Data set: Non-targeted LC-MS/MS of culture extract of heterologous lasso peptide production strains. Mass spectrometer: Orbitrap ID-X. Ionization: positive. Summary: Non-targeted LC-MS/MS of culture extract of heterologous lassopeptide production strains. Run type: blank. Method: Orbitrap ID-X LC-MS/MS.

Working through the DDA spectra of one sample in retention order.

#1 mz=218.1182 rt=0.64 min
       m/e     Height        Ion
   105.070        100    C8H9+
    91.054         38    C7H7+
   176.107         17 C11H14NO+ (C2H2O lost)
    98.096         15  C6H12N+
   121.065         12 C8H9O+ (C5H7NO lost)
    86.096         11  C5H12N+
   200.129         11
   119.073         10  C8H9N+•
    70.065         10   C4H8N+
    98.060         10  C5H8NO+
-> The ion is C13H16NO2+. Confidence 0.98.

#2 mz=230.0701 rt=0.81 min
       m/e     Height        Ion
   138.022        100 C3H8NO3S+ (C3H8O3 lost)
    70.065         50
   126.022         36 C2H8NO3S+
   100.076         34
    71.068         24
    56.049         23   C3H6N+
   120.011         17 C3H6NO2S+
   108.011         13 C2H6NO2S+
   182.101         13
    57.033         13   C3H5O+
-> C6H15NO6S, [M+H]+: TES or an isomer (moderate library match). O=S(=O)(O)CCNC(CO)(CO)CO. Class: Organic acids and derivatives > Organic sulfonic acids and derivatives.

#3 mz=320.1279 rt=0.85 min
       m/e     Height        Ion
    70.065        100   C4H8N+
   127.087         38 C6H11N2O+
   120.081         28  C8H10N+
    86.096         10  C5H12N+
   173.092          9 C7H13N2O3+
   155.081          7 C7H11N2O2+
   110.071          7  C5H8N3+
    72.081          6  C4H10N+
    84.081          6  C5H10N+
   166.053          5 C5H12NO3S+
-> Likely formula C12H21N3O5S ([M+H]+, ion C12H22N3O5S+). Confidence 0.93.
Possible structures for C12H21N3O5S [M+H]+ (probability): CS(=O)CCC(NC(=O)C1CCCN1C(=O)CN)C(=O)O (in silico) (0.22); not listed (0.78)

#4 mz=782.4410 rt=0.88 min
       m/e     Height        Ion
   555.314        100 C25H43N6O8+
   308.197         16 C16H26N3O3+
   248.124         13 C9H18N3O5+
   200.139         11 C9H18N3O2+
   458.261         10
   409.245          9
   312.192          6 C15H26N3O4+
    86.096          5  C5H12N+
   183.149          5 C10H19N2O+
   211.144          5 C11H19N2O2+
-> Likely formula C35H59N9O11 ([M+H]+, ion C35H60N9O11+). Class: Polypeptides. Confidence 0.98.
Possible structures for C35H59N9O11 [M+H]+ (probability): CCC(C)C(NC(=O)C(N)CC(N)=O)C(=O)N1CCCC1C(=O)N1CCCC1C(=O)NC(CC(C)C)C(=O)NC(C(=O)NC(CCC(N)=O)C(=O)O)C(C)O (0.43); not listed (0.57)

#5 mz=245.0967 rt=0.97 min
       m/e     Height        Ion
    70.065        100   C4H8N+
   120.081         93  C8H10N+
    98.060         31  C5H8NO+
   154.074         18 C7H10N2O2+•
   172.112          5
-> Likely formula C10H16N2O3S ([M+H]+, ion C10H17N2O3S+). Confidence 0.90.
Possible structures for C10H16N2O3S [M+H]+ (probability): Cyclo(L-Pro-OMet), C[S+]([O-])CCC1NC(=O)C2CCCN2C1=O (0.31); not listed (0.69)
